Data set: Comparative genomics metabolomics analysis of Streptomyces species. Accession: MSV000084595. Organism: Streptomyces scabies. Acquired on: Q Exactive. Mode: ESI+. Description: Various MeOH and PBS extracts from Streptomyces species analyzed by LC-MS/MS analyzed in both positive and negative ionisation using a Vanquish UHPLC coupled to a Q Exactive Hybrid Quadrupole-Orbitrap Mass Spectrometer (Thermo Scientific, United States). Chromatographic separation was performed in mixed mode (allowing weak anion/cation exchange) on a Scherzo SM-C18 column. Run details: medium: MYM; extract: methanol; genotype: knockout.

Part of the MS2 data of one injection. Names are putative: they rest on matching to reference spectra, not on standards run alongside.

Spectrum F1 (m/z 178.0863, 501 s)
++++ over 60%: [160.075 [C10H10NO+ loss of H2O]]
+++ 25 to 60%: [132.081 [C9H10N+ loss of CH2O2]]
++ 5 to 25%: [118.065 [C8H8N+ loss of C2H4O2], 132.044 [C8H6NO+ loss of C2H6O], 142.065 [C10H8N+ loss of 2 H2O], 178.086 [C10H12NO2+ precursor]]
+ up to 5%: [115.054 [C9H7+ loss of CH5NO2], 117.057, 136.076 [C8H10NO+ loss of C2H2O]]
Result: C10H12NO2+; most likely C10H11NO2 as [M+H]+. No structure assigned. (p = 0.90).
Candidates for C10H11NO2 [M+H]+, with the chance of each: 0.09 3-(2-hydroxyethyl)-1,3-dihydroindol-2-one, O=C1Nc2ccccc2C1CCO; 0.08 3-hydroxy-1,3,4,5-tetrahydro-1-benzazepin-2-one, O=C1Nc2ccccc2CCC1O; 0.04 3a-Hydroxyfuroindoline, OC12CCOC1Nc1ccccc12; 0.03 CC1c2ccccc2NC(=O)C1O (in silico); 0.76 none of these

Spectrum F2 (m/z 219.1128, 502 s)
++++ over 60%: [160.076 [C10H10NO+ loss of C2H5NO]]
+++ 25 to 60%: [159.092 [C10H11N2+ loss of C2H4O2]]
++ 5 to 25%: [120.081 [C8H10N+ loss of C4H5NO2], 132.081 [C9H10N+ loss of C3H5NO2], 159.117, 177.102 [C10H13N2O+ loss of C2H2O], 201.102 [C12H13N2O+ loss of H2O], 219.113 [C12H15N2O2+ precursor]]
+ up to 5%: [84.045 [C4H6NO+], 91.055, 130.065 [C9H8N+ loss of C3H7NO2], 132.044, 145.101]
Result: C12H15N2O2+; most likely C12H14N2O2 as [M+H]+. No structure assigned. Likely class: Indoles and derivatives. (p = 0.95).
Candidates for C12H14N2O2 [M+H]+, with the chance of each: 0.11 N-Acetylserotonin, CC(=O)NCCc1c[nH]c2ccc(O)cc12; 0.03 3a-acetoxyl-1,2,3,3a,8,8a-hexahydropyrrolo-[2,3-b]indol, CC(=O)OC12CCNC1Nc1ccccc12; 0.86 none of these

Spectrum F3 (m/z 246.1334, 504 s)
++++ over 60%: [100.040 [C4H6NO2+], 228.123 [C11H18NO4+ loss of H2O]]
+++ 25 to 60%: [83.086 [C6H11+], 128.107 [C7H14NO+]]
++ 5 to 25%: [72.045 [C3H6NO+], 93.070 [C7H9+], 110.097 [C7H12N+], 111.081 [C7H11O+], 129.091 [C7H13O2+], 182.118 [C10H16NO2+ loss of CH2O2 + H2O], 186.077 [C8H12NO4+ loss of C3H8O], 210.112 [C11H16NO3+ loss of 2 H2O], 214.072, 232.083]
Result: C11H20NO5+; most likely C11H19NO5 as [M+H]+. No structure assigned. (p = 0.98).
Candidates for C11H19NO5 [M+H]+, with the chance of each: 0.14 O=C(O)CCCCCCNC(=O)CCC(=O)O (in silico); 0.05 6-(3-carboxypropanoylamino)-2-methylhexanoic acid, CC(CCCCNC(=O)CCC(=O)O)C(=O)O; 0.81 none of these

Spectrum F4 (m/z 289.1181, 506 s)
++++ over 60%: [184.076 [C12H10NO+], 216.102 [C13H14NO2+ loss of C2H3NO2]]
+++ 25 to 60%: [130.065 [C9H8N+], 156.081 [C11H10N+]]
++ 5 to 25%: [129.070 [C10H9+], 183.092 [C12H11N2+], 188.070 [C11H10NO2+], 194.060 [C13H8NO+ loss of C2H9NO3], 202.086 [C12H12NO2+ loss of C3H5NO2], 229.097 [C13H13N2O2+ loss of C2H4O2], 240.065 [C14H10NO3+ loss of CH7NO], 254.081 [C15H12NO3+ loss of H2O + NH3], 272.092 [C15H14NO4+ loss of NH3], 289.118 [C15H17N2O4+ precursor]]
Result: Formula C15H16N2O4 ([M+H]+), rings plus double bonds: 9. No structure assigned.

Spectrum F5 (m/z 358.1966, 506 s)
++++ over 60%: [86.097 [C5H12N+], 116.071 [C5H10NO2+]]
++ 5 to 25%: [70.066 [C4H8N+], 101.024 [C4H5O3+], 180.113 [C9H14N3O+], 225.123 [C11H17N2O3+], 226.119 [C10H16N3O3+], 258.170 [C13H24NO4+]]
+ up to 5%: [72.081 [C4H10N+], 84.081 [C5H10N+], 112.040, 130.065, 145.050 [C6H9O4+], 201.112]
Result: C16H28N3O6+; most likely C16H27N3O6 as [M+H]+. No structure assigned. Likely class: Carboxylic acids and derivatives. (p = 0.94).
Candidates for C16H27N3O6 [M+H]+, with the chance of each: 0.12 CCC(C)C(NC(=O)C(CO)NC(C)=O)C(=O)N1CCCC1C(=O)O (in silico); 0.88 none of these

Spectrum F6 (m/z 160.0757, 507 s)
++++ over 60%: [106.066 [C7H8N+ loss of C3H2O], 134.060 [C8H8NO+ loss of C2H2]]
+++ 25 to 60%: [120.081, 137.047]
++ 5 to 25%: [79.055 [C6H7+ loss of C4H3NO], 84.045 [C4H6NO+ loss of C6H4], 91.055 [C7H7+ loss of C3H3NO], 105.034 [C7H5O+ loss of C3H5N], 105.070 [C8H9+ loss of C2HNO], 106.073, 121.065 [C8H9O+ loss of C2HN], 134.096, 134.105, 144.081]
Result: Ion formula C10H10NO+; adduct and structure open. (p = 0.95)

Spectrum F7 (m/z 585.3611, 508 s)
++++ over 60%: [84.081 [C5H10N+], 86.097 [C5H12N+], 100.040 [C4H6NO2+], 168.102 [C9H14NO2+]]
+++ 25 to 60%: [70.066 [C4H8N+], 102.092 [C5H12NO+], 169.105, 201.123 [C9H17N2O3+], 267.133 [C11H17N5O3+•], 386.247]
++ 5 to 25%: [183.113 [C9H15N2O2+], 185.128 [C9H17N2O2+], 268.137, 385.245 [C18H33N4O5+]]
Result: Tentative: dehydroxynocardamine (C27H48N6O8, [M+H]+), O=C1CCC(O)=NCCCCCN=C(O)CCC(O)=NCCCCCN(O)C(=O)CCC(O)=NCCCCCN1O, or a close isomer.

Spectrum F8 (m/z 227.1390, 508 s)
++++ over 60%: [86.097 [C5H12N+]]
+++ 25 to 60%: [227.138 [C11H19N2O3+ precursor]]
++ 5 to 25%: [81.070 [C6H9+], 86.061 [C4H8NO+], 93.070 [C7H9+], 114.055 [C5H8NO2+], 114.092 [C6H12NO+], 136.100, 154.123 [C9H16NO+ loss of C2H3NO2], 163.112, 181.134 [C10H17N2O+ loss of CH2O2], 183.092, 199.087, 209.114]
Result: C11H19N2O3+; most likely C11H18N2O3 as [M+H]+. No structure assigned. Likely class: Carboxylic acids and derivatives. (p = 0.89).
Candidates for C11H18N2O3 [M+H]+, with the chance of each: 0.07 CC(C)CC1NC(=O)C2C(O)CCN2C1=O; 0.06 cyclo(L-Leu-L-4-Hyp), CC(C)CC1NC(=O)C2CC(O)CN2C1=O; 0.04 CC(C)CC1N=C(O)C2CCC(O)N2C1=O; 0.83 none of these

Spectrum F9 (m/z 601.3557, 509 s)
++++ over 60%: [84.081 [C5H10N+], 201.123 [C9H17N2O3+]]
+++ 25 to 60%: [100.040 [C4H6NO2+], 102.092 [C5H12NO+], 401.239 [C18H33N4O6+], 601.355 [C27H49N6O9+ precursor]]
++ 5 to 25%: [85.089, 112.039 [C5H6NO2+], 137.107 [C8H13N2+], 138.091 [C8H12NO+], 154.086 [C8H12NO2+], 165.102 [C9H13N2O+], 166.086 [C9H12NO2+], 183.113 [C9H15N2O2+]]
Result: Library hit: deferrioxamine E; C27H48N6O9; [M+H]+; C1(=O)CCC(=O)N(O)CCCCCNC(=O)CCC(=O)N(O)CCCCCNC(=O)CCC(=O)N(O)CCCCCN1.

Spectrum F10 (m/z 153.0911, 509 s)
++++ over 60%: [81.034 [C5H5O+ loss of C4H8O], 137.060 [C8H9O2+ loss of CH4]]
+++ 25 to 60%: [95.086 [C7H11+ loss of C2H2O2], 109.065 [C7H9O+ loss of C2H4O]]
++ 5 to 25%: [70.066, 71.050 [C4H7O+ loss of C5H6O], 81.070 [C6H9+ loss of C3H4O2], 85.065 [C5H9O+ loss of C4H4O], 93.070 [C7H9+ loss of C2H4O2], 95.050 [C6H7O+ loss of C3H6O], 99.045 [C5H7O2+ loss of C4H6], 109.101 [C8H13+ loss of CO2], 127.087, 137.096]
Result: Ion formula C9H13O2+; adduct and structure open. (p = 0.98)

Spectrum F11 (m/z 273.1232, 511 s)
++++ over 60%: [86.097 [C5H12N+], 139.087 [C7H11N2O+], 273.124 [C15H17N2O3+ precursor]]
+++ 25 to 60%: [107.050 [C7H7O+], 245.128 [C14H17N2O2+ loss of CO], 255.180]
++ 5 to 25%: [70.066 [C4H8N+], 81.070 [C6H9+], 91.055 [C7H7+], 93.070 [C7H9+], 105.070 [C8H9+], 125.107 [C7H13N2+], 160.133, 167.082 [C8H11N2O2+]]
Result: C15H17N2O3+; most likely C15H16N2O3 as [M+H]+. No structure assigned. (p = 0.81).
Candidates for C15H16N2O3 [M+H]+, with the chance of each: 0.08 O=C1NC(Cc2ccc(O)cc2)C(=O)N2CCCC=C12 (in silico); 0.04 CN1C(=O)C2CCCN2C(=O)C1=Cc1ccc(O)cc1; 0.88 none of these

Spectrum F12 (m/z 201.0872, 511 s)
++++ over 60%: [114.055 [C5H8NO2+ loss of C3H5NO2]]
+++ 25 to 60%: [91.055 [C7H7+], 96.045 [C5H6NO+], 183.092]
++ 5 to 25%: [70.066 [C4H8N+], 100.040 [C4H6NO2+], 110.060 [C6H8NO+ loss of C2H5NO3], 113.071 [C5H9N2O+ loss of C3H4O3], 132.081, 142.050 [C6H8NO3+ loss of C2H5NO], 156.066 [C7H10NO3+ loss of CH3NO], 159.076 [C6H11N2O3+ loss of C2H2O], 159.091]
+ up to 5%: [115.054]
Result: Ion formula C8H13N2O4+; adduct and structure open. (p = 0.99)

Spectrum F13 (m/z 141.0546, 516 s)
++++ over 60%: [141.055 [C7H9O3+ precursor]]
+++ 25 to 60%: [123.044 [C7H7O2+ loss of H2O]]
++ 5 to 25%: [95.050 [C6H7O+ loss of CH2O2]]
+ up to 5%: [95.086, 99.044 [C5H7O2+ loss of C2H2O], 111.008 [C5H3O3+ loss of C2H6], 126.031]
Result: C7H9O3+; most likely C7H8O3 as [M+H]+. No structure assigned. (p = 0.89).
Candidates for C7H8O3 [M+H]+, with the chance of each: 0.07 2-(2-oxopropyl)-2H-furan-5-one, CC(=O)CC1C=CC(=O)O1; 0.05 4-(2-oxopropyl)-2H-furan-5-one, CC(=O)CC1=CCOC1=O; 0.04 1-acetyl-3-oxabicyclo[3.1.0]hexan-2-one, CC(=O)C12CC1COC2=O; 0.03 5-acetyl-5-methylfuran-2-one, CC(=O)C1(C)C=CC(=O)O1; 0.03 4-acetyl-2,3-dihydropyran-6-one, CC(=O)C1=CC(=O)OCC1; 0.78 none of these

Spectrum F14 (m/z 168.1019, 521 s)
++++ over 60%: [150.091 [C9H12NO+ loss of H2O], 168.102 [C9H14NO2+ precursor]]
+++ 25 to 60%: [81.070 [C6H9+ loss of C3H5NO2], 84.045 [C4H6NO+ loss of C5H8O], 95.086 [C7H11+ loss of C2H3NO2], 122.096 [C8H12N+ loss of CH2O2], 126.055 [C6H8NO2+ loss of C3H6], 140.107 [C8H14NO+ loss of CO], 150.055]
++ 5 to 25%: [70.066 [C4H8N+ loss of C5H6O2], 109.101 [C8H13+ loss of CHNO2], 122.060 [C7H8NO+ loss of C2H6O], 140.071 [C7H10NO2+ loss of C2H4], 153.042]
Result: Ion formula C9H14NO2+; adduct and structure open. (p = 0.98)

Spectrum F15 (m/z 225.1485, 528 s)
++++ over 60%: [207.137 [C13H19O2+ loss of H2O]]
+++ 25 to 60%: [109.065 [C7H9O+], 109.102 [C8H13+], 125.060 [C7H9O2+], 139.075 [C8H11O2+ loss of C5H10O], 151.075 [C9H11O2+ loss of C4H10O], 161.133 [C12H17+ loss of CH2O2 + H2O]]
++ 5 to 25%: [95.086 [C7H11+], 107.086 [C8H11+], 111.044 [C6H7O2+], 119.086 [C9H11+], 123.081 [C8H11O+], 165.090 [C10H13O2+ loss of C3H8O], 189.126]
Result: C13H21O3+; most likely C13H20O3 as [M+H]+. No structure assigned. (p = 0.93).
Candidates for C13H20O3 [M+H]+, with the chance of each: 0.08 4-(2-hydroxyoct-7-enyl)-2-methyl-2H-furan-5-one, C=CCCCCC(O)CC1=CC(C)OC1=O; 0.05 CC1=C(C=CCCCCC(C)O)COC1=O (in silico); 0.04 3-heptyl-3,6-dihydro-1H-furo[3,4-c]furan-4-one, CCCCCCCC1OCC2=C1C(=O)OC2; 0.04 CC1=C2CC(C(C)(C)C)CCC2(O)OC1=O; 0.79 none of these

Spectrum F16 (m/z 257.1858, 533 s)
++++ over 60%: [86.097 [C5H12N+], 95.086 [C7H11+], 212.165 [C12H22NO2+ loss of CH3NO], 257.185 [C13H25N2O3+ precursor]]
+++ 25 to 60%: [81.071 [C6H9+], 84.045 [C4H6NO+], 109.102 [C8H13+], 146.118 [C7H16NO2+], 151.148 [C11H19+], 197.129 [C10H17N2O2+ loss of C3H8O]]
++ 5 to 25%: [97.102 [C7H13+], 169.159 [C11H21O+ loss of C2H4N2O2], 194.154 [C12H20NO+ loss of CH5NO2], 196.170 [C12H22NO+ loss of CH3NO2]]
Result: Tentative composition C13H25N2O3+. (p = 0.59)

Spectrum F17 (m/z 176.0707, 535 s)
++++ over 60%: [118.065 [C8H8N+ loss of C2H2O2], 130.065 [C9H8N+ loss of CH2O2], 132.072, 160.076]
+++ 25 to 60%: [120.072, 136.076, 150.091, 160.066]
++ 5 to 25%: [91.055 [C7H7+ loss of C3H3NO2], 119.069, 131.068, 132.081 [C9H10N+ loss of CO2], 149.047 [C8H7NO2+•], 158.060 [C10H8NO+ loss of H2O]]
Result: Ion formula C10H10NO2+; adduct and structure open. (p = 1.00)

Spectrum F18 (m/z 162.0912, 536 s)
++++ over 60%: [80.050 [C5H6N+ loss of C5H6O], 108.045 [C6H6NO+ loss of C4H6], 136.076 [C8H10NO+ loss of C2H2]]
+++ 25 to 60%: [108.081 [C7H10N+ loss of C3H2O], 122.060 [C7H8NO+ loss of C3H4], 136.022, 146.060 [C9H8NO+ loss of CH4]]
++ 5 to 25%: [91.055 [C7H7+ loss of C3H5NO], 93.070 [C7H9+ loss of C3H3NO], 108.089, 118.065 [C8H8N+ loss of C2H4O], 120.081 [C8H10N+ loss of C2H2O], 146.105, 154.050]
Result: Ion formula C10H12NO+; adduct and structure open. (p = 0.99)

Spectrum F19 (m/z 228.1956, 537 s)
++++ over 60%: [186.185 [C11H24NO+ loss of C2H2O]]
+++ 25 to 60%: [95.086 [C7H11+], 228.196 [C13H26NO2+ precursor]]
++ 5 to 25%: [81.070 [C6H9+], 109.101 [C8H13+], 151.148 [C11H19+ loss of C2H7NO2], 168.175 [C11H22N+ loss of C2H4O2], 210.185 [C13H24NO+ loss of H2O]]
+ up to 5%: [83.086]
Result: C13H26NO2+; most likely C13H25NO2 as [M+H]+. No structure assigned. (p = 0.96).
Candidates for C13H25NO2 [M+H]+, with the chance of each: 0.14 N-(9-methyl-8-oxodecyl)acetamide, CC(=O)NCCCCCCCC(=O)C(C)C; 0.13 N-(10-oxoundecyl)acetamide, CC(=O)CCCCCCCCCNC(C)=O; 0.12 CCCC(O)CC1CCCC(CC(C)=O)N1; 0.04 N-(8-oxoundecyl)acetamide, CCCC(=O)CCCCCCCNC(C)=O; 0.57 none of these

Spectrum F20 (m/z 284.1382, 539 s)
++++ over 60%: [130.065 [C9H8N+ indolylmethyl (quinolinium)]]
++ 5 to 25%: [132.081 [C9H10N+ from *Cc1c[nH]c2ccccc12], 170.060 [C11H8NO+], 284.139 [C16H18N3O2+ precursor]]
Result: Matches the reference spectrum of cyclo(L-Trp-L-Pro). Formula C16H17N3O2, ion [M+H]+, structure O=C1NC(Cc2c[nH]c3ccccc23)C(=O)N2CCCC12. Class: Carboxylic acids and derivatives.

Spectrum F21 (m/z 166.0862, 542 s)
++++ over 60%: [110.060 [C6H8NO+ loss of C3H4O], 120.081 [C8H10N+ loss of CH2O2], 166.086 [C9H12NO2+ precursor]]
+++ 25 to 60%: [124.076 [C7H10NO+ loss of C2H2O], 148.075 [C9H10NO+ loss of H2O]]
++ 5 to 25%: [81.034 [C5H5O+ loss of C4H7NO], 98.060 [C5H8NO+ loss of C4H4O], 103.055 [C8H7+ loss of CH5NO2], 107.049 [C7H7O+ loss of C2H5NO], 148.039]
+ up to 5%: [70.066 [C4H8N+ loss of C5H4O2], 92.050 [C6H6N+ loss of C3H6O2], 93.070 [C7H9+ loss of C2H3NO2], 110.105]
Result: C9H12NO2+; most likely C9H11NO2 as [M+H]+. No structure assigned. (p = 0.72)

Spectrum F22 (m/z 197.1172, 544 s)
++++ over 60%: [179.106 [C11H15O2+ loss of H2O], 197.116 [C11H17O3+ precursor]]
+++ 25 to 60%: [107.086 [C8H11+ loss of C3H6O3], 133.101 [C10H13+ loss of CH2O2 + H2O], 135.117 [C10H15+ loss of CH2O3], 161.096 [C11H13O+ loss of 2 H2O]]
++ 5 to 25%: [81.070 [C6H9+], 91.055 [C7H7+], 93.070 [C7H9+], 95.086 [C7H11+], 105.070 [C8H9+ loss of C3H8O3], 119.086 [C9H11+ loss of C2H6O3], 137.096 [C9H13O+ loss of C2H4O2], 151.112 [C10H15O+ loss of CH2O2]]
Result: [M+H]+, C11H16O3, C1C(O)CC(C)(C)C2=CC(=O)OC12C, Loliolide [level 2]. Class: Organoheterocyclic compounds / Benzofurans.

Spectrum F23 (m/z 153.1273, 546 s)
++++ over 60%: [109.101 [C8H13+ loss of C2H4O]]
++ 5 to 25%: [71.050 [C4H7O+ loss of C6H10], 71.086 [C5H11+ loss of C5H6O], 79.055 [C6H7+ loss of C4H10O], 81.034 [C5H5O+ loss of C5H12], 81.070 [C6H9+ loss of C4H8O], 85.029, 93.070 [C7H9+ loss of C3H8O], 95.050 [C6H7O+ loss of C4H10], 95.086 [C7H11+ loss of C3H6O], 109.065 [C7H9O+ loss of C3H8], 137.096 [C9H13O+ loss of CH4]]
+ up to 5%: [99.044, 119.086 [C9H11+ loss of CH6O]]
Result: Ion formula C10H17O+; adduct and structure open. (p = 1.00)

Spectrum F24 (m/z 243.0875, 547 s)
++++ over 60%: [243.088 [C12H11N4O2+ precursor]]
+++ 25 to 60%: [172.087 [C10H10N3+ loss of C2HNO2], 216.077 [C11H10N3O2+ loss of HCN]]
++ 5 to 25%: [198.066 [C11H8N3O+ loss of CH3NO], 200.082 [C11H10N3O+ loss of HNCO]]
+ up to 5%: [145.076 [C9H9N2+ loss of C3H2N2O2], 170.071 [C10H8N3+ loss of C2H3NO2], 187.189, 190.097, 215.081]
Result: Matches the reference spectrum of lumichrome. Formula C12H10N4O2, ion [M+H]+, structure Cc1cc2nc3[nH]c(=O)[nH]c(=O)c3nc2cc1C.

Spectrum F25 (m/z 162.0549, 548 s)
++++ over 60%: [118.065 [C8H8N+ loss of CO2]]
+++ 25 to 60%: [162.055 [C9H8NO2+ precursor]]
++ 5 to 25%: [91.055 [C7H7+ loss of C2HNO2], 116.050 [C8H6N+ loss of CH2O2], 134.060 [C8H8NO+ loss of CO], 144.044 [C9H6NO+ loss of H2O]]
Result: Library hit: Indole-3-carboxylic acid; C9H7NO2; [M+H]+; c1[nH]c2ccccc2c1C(=O)O. No standard was run, so an isomer is possible.

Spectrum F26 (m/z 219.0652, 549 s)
++++ over 60%: [219.065 [C12H11O4+ precursor]]
+++ 25 to 60%: [163.075 [C10H11O2+ loss of C2O2], 173.060 [C11H9O2+ loss of CH2O2], 191.070 [C11H11O3+ loss of CO], 201.054 [C12H9O3+ loss of H2O]]
++ 5 to 25%: [93.070, 105.070 [C8H9+], 117.070 [C9H9+], 119.086 [C9H11+ loss of C3O4], 145.065 [C10H9O+ loss of C2H2O3], 145.101, 159.117, 161.132, 201.164]
Result: C12H11O4+; most likely C12H10O4 as [M+H]+. No structure assigned. (p = 0.84).
Candidates for C12H10O4 [M+H]+, with the chance of each: 0.11 Orthosporinin, CC=Cc1cc2cc(O)cc(O)c2c(=O)o1; 0.89 none of these

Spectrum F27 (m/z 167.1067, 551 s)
++++ over 60%: [81.070 [C6H9+ loss of C4H6O2], 95.086 [C7H11+ loss of C3H4O2]]
+++ 25 to 60%: [109.065 [C7H9O+ loss of C3H6O], 109.101 [C8H13+ loss of C2H2O2], 123.081 [C8H11O+ loss of C2H4O], 123.117 [C9H15+ loss of CO2], 151.112]
++ 5 to 25%: [79.055 [C6H7+ loss of C4H8O2], 93.070 [C7H9+ loss of C3H6O2], 95.050 [C6H7O+ loss of C4H8O], 105.070 [C8H9+ loss of C2H6O2], 107.086 [C8H11+ loss of C2H4O2], 111.044 [C6H7O2+ loss of C4H8], 111.081 [C7H11O+ loss of C3H4O]]
Result: C10H15O2+; most likely C10H14O2 as [M+H]+. No structure assigned. (p = 0.75)

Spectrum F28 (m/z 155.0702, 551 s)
++++ over 60%: [155.070 [C8H11O3+ precursor]]
+++ 25 to 60%: [137.060 [C8H9O2+ loss of H2O]]
++ 5 to 25%: [79.055 [C6H7+ loss of C2H4O3], 81.070 [C6H9+ loss of C2H2O3], 85.040, 95.050 [C6H7O+ loss of C2H4O2], 95.086, 97.065 [C6H9O+ loss of C2H2O2], 109.065 [C7H9O+ loss of CH2O2], 109.102]
+ up to 5%: [71.050 [C4H7O+ loss of C4H4O2], 85.065 [C5H9O+ loss of C3H2O2], 111.044 [C6H7O2+ loss of C2H4O], 127.076 [C7H11O2+ loss of CO]]
Result: Ion formula C8H11O3+; adduct and structure open. (p = 0.99)

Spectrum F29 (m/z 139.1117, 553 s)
++++ over 60%: [71.050 [C4H7O+ loss of C5H8], 81.070 [C6H9+ loss of C3H6O], 95.086 [C7H11+ loss of C2H4O]]
+++ 25 to 60%: [81.034 [C5H5O+ loss of C4H10], 85.029, 95.050 [C6H7O+ loss of C3H8], 95.069, 123.117]
++ 5 to 25%: [83.086 [C6H11+ loss of C3H4O], 97.065 [C6H9O+ loss of C3H6], 99.081 [C6H11O+ loss of C3H4], 113.060, 123.044, 123.081 [C8H11O+ loss of CH4]]
Result: Ion formula C9H15O+; adduct and structure open. (p = 0.99)

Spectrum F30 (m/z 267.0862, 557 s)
++++ over 60%: [177.055 [C10H9O3+ loss of C3H6O3], 203.070 [C12H11O3+ loss of CH2O2 + H2O], 219.065 [C12H11O4+ loss of CH4O2], 231.065 [C13H11O4+ loss of 2 H2O], 249.076 [C13H13O5+ loss of H2O]]
+++ 25 to 60%: [175.075 [C11H11O2+ loss of C2H4O4], 207.065 [C11H11O4+ loss of C2H4O2], 267.086 [C13H15O6+ precursor]]
++ 5 to 25%: [137.060 [C8H9O2+], 149.060 [C9H9O2+], 160.052 [C10H8O2+•], 163.075 [C10H11O2+], 191.070 [C11H11O3+ loss of C2H4O3], 205.049 [C11H9O4+ loss of C2H6O2]]
Result: Ion formula C13H15O6+; adduct and structure open. (p = 1.00)

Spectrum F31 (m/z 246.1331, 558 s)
++++ over 60%: [116.071 [C5H10NO2+], 130.050 [C5H8NO3+], 162.076 [C6H12NO4+ loss of C5H8O]]
+++ 25 to 60%: [84.045 [C4H6NO+], 98.060 [C5H8NO+], 121.065 [C8H9O+], 144.065 [C6H10NO3+], 218.154, 228.102]
++ 5 to 25%: [85.065 [C5H9O+], 86.097 [C5H12N+], 115.039 [C5H7O3+], 154.086 [C8H12NO2+ loss of C3H8O3], 200.107]
Result: C11H20NO5+; most likely C11H19NO5 as [M+H]+. No structure assigned. (p = 0.94)

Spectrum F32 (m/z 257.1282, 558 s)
++++ over 60%: [229.134 [C14H17N2O+ loss of CO], 257.128 [C15H17N2O2+ precursor]]
+++ 25 to 60%: [82.066 [C5H8N+], 84.081 [C5H10N+], 91.055 [C7H7+], 201.139 [C13H17N2+ loss of C2O2]]
++ 5 to 25%: [137.071 [C7H9N2O+], 138.079 [C7H10N2O+•], 142.086 [C7H12NO2+], 146.060 [C9H8NO+], 166.074 [C8H10N2O2+•], 172.112 [C12H14N+ loss of C3H3NO2], 174.128 [C12H16N+ loss of C3HNO2], 212.107 [C14H14NO+ loss of CH3NO]]
Result: Ion formula C15H17N2O2+; adduct and structure open. Likely class: Carboxylic acids and derivatives. (p = 0.99)

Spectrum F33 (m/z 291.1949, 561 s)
++++ over 60%: [81.070 [C6H9+], 95.086 [C7H11+], 275.200]
+++ 25 to 60%: [79.055 [C6H7+], 91.055 [C7H7+], 93.070 [C7H9+], 105.070 [C8H9+], 107.086 [C8H11+], 109.101 [C8H13+], 119.086 [C9H11+], 121.101 [C9H13+], 133.101 [C10H13+], 145.101 [C11H13+], 151.112 [C10H15O+]]
Result: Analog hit: FA 18:2;O3 | [M+H-2H2O]+ | delta -2.0157 | -H2. Ion formula C18H27O3+. The formula is firmer than the structure.
